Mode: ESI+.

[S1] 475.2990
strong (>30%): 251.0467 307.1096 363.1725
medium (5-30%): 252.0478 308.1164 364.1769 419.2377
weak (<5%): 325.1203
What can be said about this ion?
C28H44O4P+; most likely C28H43O4P as [M+H]+. No structure assigned. Likely class: Organic phosphoric acids and derivatives. Confidence 0.90. tR 500 s.
Chance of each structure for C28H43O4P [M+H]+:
  bis(2,4-ditert-butylphenyl) hydrogen phosphate, CC(C)(C)c1ccc(OP(=O)(O)Oc2ccc(C(C)(C)C)cc2C(C)(C)C)c(C(C)(C)C)c1, p=0.30
  bis(2,6-ditert-butylphenyl) hydrogen phosphate, CC(C)(C)c1cccc(C(C)(C)C)c1OP(=O)(O)Oc1c(C(C)(C)C)cccc1C(C)(C)C, p=0.07
  CC(C)(C)CC(C)(C)c1ccc(OP(=O)(O)Oc2ccc(C(C)(C)CC(C)(C)C)cc2)cc1, p=0.04
  bis(3,5-ditert-butylphenyl) hydrogen phosphate, CC(C)(C)c1cc(OP(=O)(O)Oc2cc(C(C)(C)C)cc(C(C)(C)C)c2)cc(C(C)(C)C)c1, p=0.03
  something else, p=0.56
Annotated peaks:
  363.1725 = C20H28O4P+
  308.1164 = C16H21O4P+•
  307.1096 = C16H20O4P+
  251.0467 = C12H12O4P+

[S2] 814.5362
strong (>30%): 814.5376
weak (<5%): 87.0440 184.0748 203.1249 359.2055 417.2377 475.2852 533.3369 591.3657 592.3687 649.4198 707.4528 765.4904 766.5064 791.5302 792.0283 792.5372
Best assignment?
Precursor ion composition C47H77NO8P+; no structure assigned. tR 636 s.
Annotated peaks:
  814.5376 = precursor
  649.4198 = C37H62O7P+
  592.3687 = C37H53O4P+•
  533.3369 = C31H50O5P+
  475.2852 = C31H39O4+
  417.2377 = C21H38O6P+
  184.0748 = C12H10NO+
  87.0440 = C4H7O2+

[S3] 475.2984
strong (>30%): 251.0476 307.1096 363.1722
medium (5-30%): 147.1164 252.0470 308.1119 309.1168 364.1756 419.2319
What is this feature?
C28H44O4P+; most likely C28H43O4P as [M+H]+. No structure assigned. Likely class: Organic phosphoric acids and derivatives. Confidence 0.90. tR 502 s.
Chance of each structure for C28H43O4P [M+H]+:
  bis(2,4-ditert-butylphenyl) hydrogen phosphate, CC(C)(C)c1ccc(OP(=O)(O)Oc2ccc(C(C)(C)C)cc2C(C)(C)C)c(C(C)(C)C)c1, p=0.30
  bis(2,6-ditert-butylphenyl) hydrogen phosphate, CC(C)(C)c1cccc(C(C)(C)C)c1OP(=O)(O)Oc1c(C(C)(C)C)cccc1C(C)(C)C, p=0.07
  CC(C)(C)CC(C)(C)c1ccc(OP(=O)(O)Oc2ccc(C(C)(C)CC(C)(C)C)cc2)cc1, p=0.04
  bis(3,5-ditert-butylphenyl) hydrogen phosphate, CC(C)(C)c1cc(OP(=O)(O)Oc2cc(C(C)(C)C)cc(C(C)(C)C)c2)cc(C(C)(C)C)c1, p=0.03
  something else, p=0.56
Annotated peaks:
  419.2319 = C24H36O4P+ (loss of C4H8)
  363.1722 = C20H28O4P+
  307.1096 = C16H20O4P+
  147.1164 = C11H15+

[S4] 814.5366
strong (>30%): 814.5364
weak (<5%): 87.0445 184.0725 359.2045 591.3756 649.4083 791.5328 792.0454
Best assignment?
Precursor ion composition C47H77NO8P+; no structure assigned. tR 635 s.
Annotated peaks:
  814.5364 = precursor
  184.0725 = C5H15NO4P+
  87.0445 = C4H7O2+

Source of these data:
Instrument: maXis
Sample metadata: run type: blank; method: C18 RP-UHPLC, positive, maXis Impact
Project: GFOP - Food - Plate7 cheese
Tags: Global FoodOmics Food cheese untargeted
Repository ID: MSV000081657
